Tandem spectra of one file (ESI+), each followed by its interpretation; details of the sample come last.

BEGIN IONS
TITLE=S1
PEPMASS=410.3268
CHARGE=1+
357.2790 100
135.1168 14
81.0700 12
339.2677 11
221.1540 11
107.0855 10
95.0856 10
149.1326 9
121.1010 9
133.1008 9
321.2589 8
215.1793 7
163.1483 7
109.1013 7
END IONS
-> C24H40O4, [M+NH4]+: Deoxycholic acid or an isomer (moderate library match). CC(CCC(=O)O)C1CCC2C3CCC4CC(O)CCC4(C)C3CC(O)C12C Could also be ChenoDeoxyCholic acid (CC(CCC(=O)O)C1CCC2C3C(O)CC4CC(O)CCC4(C)C3CCC12C). Elutes at 5.7 min.
Peaks: m/z 81.0700 C6H9+; m/z 95.0856 C7H11+; m/z 107.0855 C8H11+; m/z 109.1013 C8H13+; m/z 121.1010 C9H13+; m/z 133.1008 C10H13+; m/z 135.1168 C10H15+; m/z 149.1326 C11H17+; m/z 163.1483 C12H19+; m/z 215.1793 C16H23+ loss of C8H21NO4; m/z 221.1540 C14H21O2+ loss of C10H23NO2; m/z 321.2589 C24H33+ loss of H11NO4; m/z 339.2677 C24H35O+ loss of H9NO3; m/z 357.2790 C24H37O2+ loss of 2 H2O + NH3

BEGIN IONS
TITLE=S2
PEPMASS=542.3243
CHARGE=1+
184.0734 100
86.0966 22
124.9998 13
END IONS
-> Lipid: LPC 20:5 (C28H48NO7P, [M+H]+). Elutes at 5.5 min.
Peaks: m/z 86.0966 C5H12N+; m/z 124.9998 C2H6O4P+; m/z 184.0734 C5H15NO4P+

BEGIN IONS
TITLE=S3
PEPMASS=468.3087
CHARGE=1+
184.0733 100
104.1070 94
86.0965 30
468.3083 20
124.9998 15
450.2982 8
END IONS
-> lysophosphatidylcholine; LPC 14:0; C22H46NO7P; [M+H]+. Elutes at 5.5 min.
Peaks: m/z 86.0965 C5H12N+; m/z 104.1070 C5H14NO+; m/z 124.9998 C2H6O4P+; m/z 184.0733 C5H15NO4P+; m/z 450.2982 C22H45NO6P+ loss of H2O; m/z 468.3083 C22H47NO7P+ precursor

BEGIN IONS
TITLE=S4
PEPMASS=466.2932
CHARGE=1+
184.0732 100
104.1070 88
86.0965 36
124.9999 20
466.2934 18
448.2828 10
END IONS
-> lysophosphatidylcholine; LPC 14:1; C22H44NO7P; [M+H]+. The chain is known only by its carbons and double bonds. Elutes at 4.8 min.
Peaks: m/z 86.0965 C5H12N+; m/z 104.1070 C5H14NO+; m/z 124.9999 C2H6O4P+; m/z 184.0732 C5H15NO4P+; m/z 448.2828 C22H43NO6P+ loss of H2O; m/z 466.2934 C22H45NO7P+ precursor

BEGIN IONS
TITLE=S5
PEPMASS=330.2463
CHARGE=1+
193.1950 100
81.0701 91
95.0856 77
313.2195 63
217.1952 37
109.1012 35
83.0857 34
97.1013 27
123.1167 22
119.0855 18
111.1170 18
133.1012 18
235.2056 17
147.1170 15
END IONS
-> Precursor ion composition C18H36NO2S+; no structure assigned. Elutes at 5.6 min.
Peaks: m/z 81.0701 C6H9+; m/z 83.0857 C6H11+; m/z 95.0856 C7H11+; m/z 97.1013 C7H13+; m/z 109.1012 C8H13+; m/z 111.1170 C8H15+; m/z 119.0855 C9H11+; m/z 123.1167 C9H15+; m/z 133.1012 C10H13+ loss of C8H23NO2S; m/z 147.1170 C11H15+ loss of C7H21NO2S; m/z 193.1950 C14H25+ loss of C4H11NO2S; m/z 217.1952 C16H25+ loss of C2H11NO2S; m/z 235.2056 C16H27O+ loss of C2H9NOS; m/z 313.2195 C18H33O2S+ loss of NH3

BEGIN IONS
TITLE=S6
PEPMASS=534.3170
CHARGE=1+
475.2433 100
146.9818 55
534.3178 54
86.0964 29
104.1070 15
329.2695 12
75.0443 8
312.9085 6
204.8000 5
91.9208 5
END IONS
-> Likely formula C24H50NO8P ([M+Na]+, ion C24H50NNaO8P+). Elutes at 5.6 min.
Peaks: m/z 75.0443 C3H7O2+; m/z 86.0964 C5H12N+; m/z 104.1070 C5H14NO+; m/z 146.9818 C2H5NaO4P+; m/z 329.2695 C19H37O4+; m/z 475.2433 C21H41NaO8P+ loss of C3H9N; m/z 534.3178 C24H50NNaO8P+ precursor

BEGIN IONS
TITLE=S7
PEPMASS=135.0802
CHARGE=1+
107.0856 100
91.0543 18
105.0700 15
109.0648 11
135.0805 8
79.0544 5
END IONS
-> Composition C9H11O+; not identified further. May be an in-source fragment. Elutes at 5.3 min.
Peaks: m/z 79.0544 C6H7+ loss of C3H4O; m/z 91.0543 C7H7+ loss of C2H4O; m/z 105.0700 C8H9+ loss of CH2O; m/z 107.0856 C8H11+ loss of CO; m/z 109.0648 C7H9O+ loss of C2H2; m/z 135.0805 C9H11O+ precursor

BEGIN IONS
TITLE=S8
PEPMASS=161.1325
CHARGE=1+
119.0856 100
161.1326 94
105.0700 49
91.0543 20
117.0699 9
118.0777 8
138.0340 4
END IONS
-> Composition C12H17+; not identified further. Elutes at 5.5 min.
Peaks: m/z 91.0543 C7H7+ loss of C5H10; m/z 105.0700 C8H9+ loss of C4H8; m/z 117.0699 C9H9+ loss of C3H8; m/z 119.0856 C9H11+ loss of C3H6; m/z 161.1326 C12H17+ precursor

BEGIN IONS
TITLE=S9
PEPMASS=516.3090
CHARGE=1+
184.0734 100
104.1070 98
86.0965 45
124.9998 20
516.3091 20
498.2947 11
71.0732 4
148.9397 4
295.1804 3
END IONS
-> Level 3: LPC 18:4 | C26H46NO7P | [M+H]+. Elutes at 5.2 min.
Peaks: m/z 86.0965 C5H12N+; m/z 104.1070 C5H14NO+; m/z 124.9998 C2H6O4P+; m/z 184.0734 C5H15NO4P+; m/z 516.3091 C26H47NO7P+ precursor

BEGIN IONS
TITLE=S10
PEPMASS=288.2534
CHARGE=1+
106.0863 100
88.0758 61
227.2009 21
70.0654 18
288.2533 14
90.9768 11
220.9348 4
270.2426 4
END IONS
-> Putatively Lauryl diethanolamide (C16H33NO3, [M+H]+): CCCCCCCCCCCC(=O)N(CCO)CCO Chain, branch and double-bond positions are not determined. Elutes at 5.4 min.
Peaks: m/z 70.0654 C4H8N+; m/z 88.0758 C4H10NO+; m/z 106.0863 C4H12NO2+ loss of C12H22O; m/z 227.2009 C14H27O2+ loss of C2H7NO; m/z 270.2426 C16H32NO2+ loss of H2O; m/z 288.2533 C16H34NO3+ precursor

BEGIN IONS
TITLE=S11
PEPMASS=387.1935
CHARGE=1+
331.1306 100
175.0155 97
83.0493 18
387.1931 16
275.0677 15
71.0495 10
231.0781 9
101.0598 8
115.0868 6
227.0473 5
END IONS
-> Composition C21H32KO4+; not identified further. Another ion of the same compound would help confirm this. Elutes at 5.2 min.
Peaks: m/z 71.0495 C4H7O+; m/z 83.0493 C5H7O+; m/z 101.0598 C5H9O2+; m/z 175.0155 C8H8KO2+; m/z 227.0473 C12H12KO2+ loss of C9H20O2; m/z 231.0781 C12H16KO2+ loss of C9H16O2; m/z 275.0677 C13H16KO4+ loss of C8H16; m/z 331.1306 C17H24KO4+ loss of C4H8; m/z 387.1931 C21H32KO4+ precursor

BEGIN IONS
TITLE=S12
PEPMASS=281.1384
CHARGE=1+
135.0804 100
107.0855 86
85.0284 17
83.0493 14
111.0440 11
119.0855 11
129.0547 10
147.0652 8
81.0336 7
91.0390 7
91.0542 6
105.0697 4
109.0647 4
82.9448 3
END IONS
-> Composition C15H21O5+; not identified further. Elutes at 5.3 min.
Structure candidates for C15H22O6 [M+H-H2O]+, most likely first: Cc1ccc(C2OC(CO)C(O)C(C(O)CO)O2)cc1C 0.09; Cc1ccc(C2OCC(O)C(C(O)C(O)CO)O2)c(C)c1 0.05; none of these 0.86
Peaks: m/z 81.0336 C5H5O+; m/z 83.0493 C5H7O+ loss of C10H14O4; m/z 85.0284 C4H5O2+ loss of C11H16O3; m/z 91.0390 C3H7O3+ loss of C12H14O2; m/z 91.0542 C7H7+ loss of C8H14O5; m/z 105.0697 C8H9+ loss of C7H12O5; m/z 107.0855 C8H11+ loss of C7H10O5; m/z 109.0647 C7H9O+ loss of C8H12O4; m/z 111.0440 C6H7O2+ loss of C9H14O3; m/z 119.0855 C9H11+ loss of C6H10O5; m/z 129.0547 C6H9O3+ loss of C9H12O2; m/z 135.0804 C9H11O+ loss of C6H10O4; m/z 147.0652 C6H11O4+ loss of C9H10O

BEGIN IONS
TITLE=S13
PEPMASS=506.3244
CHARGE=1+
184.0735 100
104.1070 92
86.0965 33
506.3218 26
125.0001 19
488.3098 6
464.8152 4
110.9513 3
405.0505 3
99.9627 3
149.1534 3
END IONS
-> [M+H]+ of LPC 17:2, C25H48NO7P (rule-based lipid annotation). Elutes at 5.7 min.
Peaks: m/z 86.0965 C5H12N+; m/z 104.1070 C5H14NO+; m/z 125.0001 C2H6O4P+; m/z 184.0735 C5H15NO4P+; m/z 506.3218 C25H49NO7P+ precursor

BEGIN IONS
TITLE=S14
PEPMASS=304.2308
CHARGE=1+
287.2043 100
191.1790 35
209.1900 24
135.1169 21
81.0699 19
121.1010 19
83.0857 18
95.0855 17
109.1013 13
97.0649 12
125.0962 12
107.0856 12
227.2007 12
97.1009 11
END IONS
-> Composition C16H34NO2S+; not identified further. Elutes at 5.2 min.
Peaks: m/z 81.0699 C6H9+; m/z 83.0857 C6H11+; m/z 95.0855 C7H11+; m/z 97.0649 C6H9O+; m/z 97.1009 C7H13+; m/z 107.0856 C8H11+ loss of C8H23NO2S; m/z 109.1013 C8H13+ loss of C8H21NO2S; m/z 121.1010 C9H13+ loss of C7H21NO2S; m/z 125.0962 C8H13O+ loss of C8H21NOS; m/z 135.1169 C10H15+ loss of C6H19NO2S; m/z 191.1790 C14H23+ loss of C2H11NO2S; m/z 209.1900 C14H25O+ loss of C2H9NOS; m/z 227.2007 C14H27O2+ loss of C2H7NS; m/z 287.2043 C16H31O2S+ loss of NH3

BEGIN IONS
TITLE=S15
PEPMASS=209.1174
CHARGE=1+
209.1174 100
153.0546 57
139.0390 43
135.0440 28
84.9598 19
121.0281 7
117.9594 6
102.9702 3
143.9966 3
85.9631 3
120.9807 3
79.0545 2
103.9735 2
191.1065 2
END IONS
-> Composition C12H17O3+; not identified further. Elutes at 4.8 min.
Peaks: m/z 79.0545 C6H7+ loss of C6H10O3; m/z 121.0281 C7H5O2+ loss of C5H12O; m/z 135.0440 C8H7O2+ loss of C4H10O; m/z 139.0390 C7H7O3+ loss of C5H10; m/z 153.0546 C8H9O3+ loss of C4H8; m/z 209.1174 C12H17O3+ precursor

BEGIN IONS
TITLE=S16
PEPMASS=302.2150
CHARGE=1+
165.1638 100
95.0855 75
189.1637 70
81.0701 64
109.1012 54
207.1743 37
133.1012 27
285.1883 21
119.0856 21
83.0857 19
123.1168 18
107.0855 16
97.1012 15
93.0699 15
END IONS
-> Best ion formula, uncertain: C16H32NO2S+. Elutes at 4.7 min.
Peaks: m/z 81.0701 C6H9+; m/z 83.0857 C6H11+; m/z 93.0699 C7H9+; m/z 95.0855 C7H11+; m/z 97.1012 C7H13+; m/z 107.0855 C8H11+ loss of C8H21NO2S; m/z 109.1012 C8H13+ loss of C8H19NO2S; m/z 119.0856 C9H11+ loss of C7H21NO2S; m/z 123.1168 C9H15+ loss of C7H17NO2S; m/z 133.1012 C10H13+ loss of C6H19NO2S; m/z 165.1638 C12H21+ loss of C4H11NO2S; m/z 189.1637 C14H21+ loss of C2H11NO2S; m/z 207.1743 C14H23O+ loss of C2H9NOS; m/z 285.1883 C16H29O2S+ loss of NH3

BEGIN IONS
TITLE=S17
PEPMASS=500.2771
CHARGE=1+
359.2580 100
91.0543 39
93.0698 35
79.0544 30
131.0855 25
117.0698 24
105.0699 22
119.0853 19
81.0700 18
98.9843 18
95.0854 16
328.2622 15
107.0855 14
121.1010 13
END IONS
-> lysophosphatidylethanolamine; LPE 20:5; C25H42NO7P; [M+H]+. Elutes at 5.6 min.
Peaks: m/z 79.0544 C6H7+; m/z 81.0700 C6H9+; m/z 91.0543 C7H7+; m/z 93.0698 C7H9+; m/z 95.0854 C7H11+; m/z 98.9843 H4O4P+; m/z 105.0699 C8H9+; m/z 107.0855 C8H11+; m/z 117.0698 C9H9+; m/z 119.0853 C9H11+; m/z 121.1010 C9H13+; m/z 131.0855 C10H11+; m/z 359.2580 C23H35O3+ loss of C2H8NO4P

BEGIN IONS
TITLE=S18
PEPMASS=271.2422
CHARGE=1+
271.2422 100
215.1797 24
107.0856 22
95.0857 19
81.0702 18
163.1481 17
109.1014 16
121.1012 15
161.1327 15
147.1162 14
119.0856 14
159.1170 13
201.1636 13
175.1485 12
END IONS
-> Composition C20H31+; not identified further. Elutes at 4.8 min.
Peaks: m/z 81.0702 C6H9+ loss of C14H22; m/z 95.0857 C7H11+ loss of C13H20; m/z 107.0856 C8H11+ loss of C12H20; m/z 109.1014 C8H13+ loss of C12H18; m/z 119.0856 C9H11+ loss of C11H20; m/z 121.1012 C9H13+ loss of C11H18; m/z 147.1162 C11H15+ loss of C9H16; m/z 159.1170 C12H15+ loss of C8H16; m/z 161.1327 C12H17+ loss of C8H14; m/z 163.1481 C12H19+ loss of C8H12; m/z 175.1485 C13H19+ loss of C7H12; m/z 201.1636 C15H21+ loss of C5H10; m/z 215.1797 C16H23+ loss of C4H8; m/z 271.2422 C20H31+ precursor

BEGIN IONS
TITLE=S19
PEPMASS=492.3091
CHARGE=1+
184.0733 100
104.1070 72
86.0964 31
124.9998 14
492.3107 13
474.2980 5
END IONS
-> Level 3: LPC 16:2 | C24H46NO7P | [M+H]+. Elutes at 5.2 min.
Peaks: m/z 86.0964 C5H12N+; m/z 104.1070 C5H14NO+; m/z 124.9998 C2H6O4P+; m/z 184.0733 C5H15NO4P+; m/z 474.2980 C24H45NO6P+ loss of H2O; m/z 492.3107 C24H47NO7P+ precursor

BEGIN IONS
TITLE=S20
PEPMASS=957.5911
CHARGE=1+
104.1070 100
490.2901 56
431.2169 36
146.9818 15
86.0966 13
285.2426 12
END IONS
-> Composition C44H92N2NaO14P2+; not identified further. Class: Glycerophospholipids. Elutes at 5.5 min.
Peaks: m/z 86.0966 C5H12N+; m/z 104.1070 C5H14NO+; m/z 146.9818 C2H5NaO4P+; m/z 490.2901 C22H46NNaO7P+

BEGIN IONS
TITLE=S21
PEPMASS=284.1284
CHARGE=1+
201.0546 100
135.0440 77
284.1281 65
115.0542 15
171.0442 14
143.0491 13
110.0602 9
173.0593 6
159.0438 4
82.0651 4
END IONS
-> Level 3: related to the [M+H]+ ion of Piperine, O=C(C=CC=Cc1ccc2c(c1)OCO2)N1CCCCC1, with -H2 (-2.0157 Da). So [M+H]+ of C17H17NO3. Suggests two fewer hydrogens (one more ring or double bond). Elutes at 5.4 min.
Peaks: m/z 82.0651 C5H8N+; m/z 110.0602 C6H8NO+ loss of C11H10O2; m/z 115.0542 C9H7+ loss of C8H11NO3; m/z 135.0440 C8H7O2+ loss of C9H11NO; m/z 143.0491 C10H7O+ loss of C7H11NO2; m/z 159.0438 C10H7O2+ loss of C7H11NO; m/z 171.0442 C11H7O2+ loss of C6H11NO; m/z 173.0593 C11H9O2+ loss of C6H9NO; m/z 201.0546 C12H9O3+ loss of C5H9N; m/z 284.1281 C17H18NO3+ precursor

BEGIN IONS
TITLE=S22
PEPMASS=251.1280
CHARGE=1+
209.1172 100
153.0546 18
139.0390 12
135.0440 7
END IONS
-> Likely formula C14H18O4 ([M+H]+, ion C14H19O4+). Elutes at 4.8 min.
Peaks: m/z 135.0440 C8H7O2+ loss of C6H12O2; m/z 139.0390 C7H7O3+ loss of C7H12O; m/z 153.0546 C8H9O3+ loss of C6H10O; m/z 209.1172 C12H17O3+ loss of C2H2O

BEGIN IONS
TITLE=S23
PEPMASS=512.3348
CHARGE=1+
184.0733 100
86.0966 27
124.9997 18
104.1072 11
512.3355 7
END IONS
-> Composition C24H51NO8P+; not identified further. Elutes at 5.5 min.
Peaks: m/z 86.0966 C5H12N+; m/z 104.1072 C5H14NO+; m/z 124.9997 C2H6O4P+; m/z 184.0733 C5H15NO4P+; m/z 512.3355 C24H51NO8P+ precursor

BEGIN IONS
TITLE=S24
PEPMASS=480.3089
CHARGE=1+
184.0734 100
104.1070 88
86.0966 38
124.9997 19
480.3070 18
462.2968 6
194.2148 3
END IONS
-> [M+H]+ of LPC 15:1, C23H46NO7P (rule-based lipid annotation). Elutes at 5.6 min.
Peaks: m/z 86.0966 C5H12N+; m/z 104.1070 C5H14NO+; m/z 124.9997 C2H6O4P+; m/z 184.0734 C5H15NO4P+; m/z 462.2968 C23H45NO6P+ loss of H2O; m/z 480.3070 C23H47NO7P+ precursor

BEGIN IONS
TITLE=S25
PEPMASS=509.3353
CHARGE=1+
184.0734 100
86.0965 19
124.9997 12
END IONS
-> Composition C24H50N2O7P+; not identified further. Elutes at 5.7 min.
Structure candidates for C24H49N2O7P [M+H]+, most likely first: CCCCCCCCCCCCCCCC(=O)NC(COP(=O)([O-])OCC[N+](C)(C)C)C(=O)O 0.14; none of these 0.86
Peaks: m/z 86.0965 C5H12N+; m/z 124.9997 C2H6O4P+; m/z 184.0734 C5H15NO4P+

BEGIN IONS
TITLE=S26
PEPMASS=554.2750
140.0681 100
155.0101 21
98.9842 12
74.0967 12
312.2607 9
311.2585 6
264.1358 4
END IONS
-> No annotation. Elutes at 5.3 min.

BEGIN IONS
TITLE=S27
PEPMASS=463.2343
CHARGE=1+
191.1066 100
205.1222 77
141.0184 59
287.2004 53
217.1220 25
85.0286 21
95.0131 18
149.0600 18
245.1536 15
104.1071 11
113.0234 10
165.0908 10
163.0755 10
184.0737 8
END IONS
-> Composition C25H35O8+; not identified further. Elutes at 4.8 min.
Peaks: m/z 85.0286 C4H5O2+; m/z 95.0131 C5H3O2+; m/z 113.0234 C5H5O3+; m/z 141.0184 C6H5O4+; m/z 149.0600 C9H9O2+; m/z 163.0755 C10H11O2+; m/z 165.0908 C10H13O2+; m/z 191.1066 C12H15O2+; m/z 205.1222 C13H17O2+; m/z 217.1220 C14H17O2+; m/z 245.1536 C16H21O2+; m/z 287.2004 C19H27O2+ loss of C6H8O6

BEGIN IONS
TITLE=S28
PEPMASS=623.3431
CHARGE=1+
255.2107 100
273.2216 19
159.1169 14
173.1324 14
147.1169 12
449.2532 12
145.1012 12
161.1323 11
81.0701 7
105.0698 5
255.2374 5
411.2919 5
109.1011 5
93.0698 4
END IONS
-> Likely formula C33H50O11 ([M+H]+, ion C33H51O11+). Class: Steroids and steroid derivatives. Elutes at 5.2 min.
Structure candidates for C33H50O11 [M+H]+, most likely first: CC1C2C(CC3C4CCC5CC(OC6OC(C(=O)O)C(O)C(O)C6O)CCC5(C)C4CCC32C)OC12CCC(C(=O)O)CO2 (in silico) 0.14; none of these 0.86
Peaks: m/z 81.0701 C6H9+; m/z 93.0698 C7H9+; m/z 105.0698 C8H9+; m/z 109.1011 C8H13+; m/z 145.1012 C11H13+; m/z 147.1169 C11H15+; m/z 159.1169 C12H15+; m/z 161.1323 C12H17+; m/z 173.1324 C13H17+; m/z 255.2107 C19H27+; m/z 273.2216 C19H29O+; m/z 449.2532 C25H37O7+ loss of C8H14O4

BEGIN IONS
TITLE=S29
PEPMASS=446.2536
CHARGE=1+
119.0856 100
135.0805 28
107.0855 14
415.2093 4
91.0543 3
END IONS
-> Likely formula C25H32O6 ([M+NH4]+, ion C25H36NO6+). Elutes at 5.3 min.
Structure candidates for C25H32O6 [M+NH4]+, most likely first: Cc1ccc(C2OC(C(O)CO)C3OC(c4ccc(C)c(C)c4)OC(C)C3O2)cc1C 0.13; Cc1ccc(C2OC3COC(c4ccc(C(C)C)cc4)OC3C(C(O)CO)O2)cc1C 0.09; Cc1ccc(C2OCC3OC(c4ccc(C(C)C)cc4)OC(C(O)CO)C3O2)cc1C 0.05; none of these 0.73
Peaks: m/z 107.0855 C8H11+; m/z 119.0856 C9H11+; m/z 135.0805 C9H11O+

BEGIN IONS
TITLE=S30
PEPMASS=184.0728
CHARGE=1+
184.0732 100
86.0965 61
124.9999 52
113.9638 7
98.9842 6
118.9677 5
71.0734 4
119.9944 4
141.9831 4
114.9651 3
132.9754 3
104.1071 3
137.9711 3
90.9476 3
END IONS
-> Composition C5H15NO4P+; not identified further. Class: Organonitrogen compounds. Elutes at 5.3 min.
Peaks: m/z 86.0965 C5H12N+ loss of H3PO4; m/z 98.9842 H4O4P+ loss of C5H11N; m/z 104.1071 C5H14NO+ loss of HPO3; m/z 124.9999 C2H6O4P+ loss of C3H9N; m/z 184.0732 C5H15NO4P+ precursor

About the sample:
The study covers: Homo sapiens, Solanum lycopersicum
Instrument: Q Exactive
Material: human serum (NIST SRM 1950)
Extract: 70/30 methanol/water, SPE
Group: mixture percent fecal 1_fecal 2_tomato_serum: 0_0_0_100
Method: C18 chromatography, positive mode, Q Exactive
Dataset: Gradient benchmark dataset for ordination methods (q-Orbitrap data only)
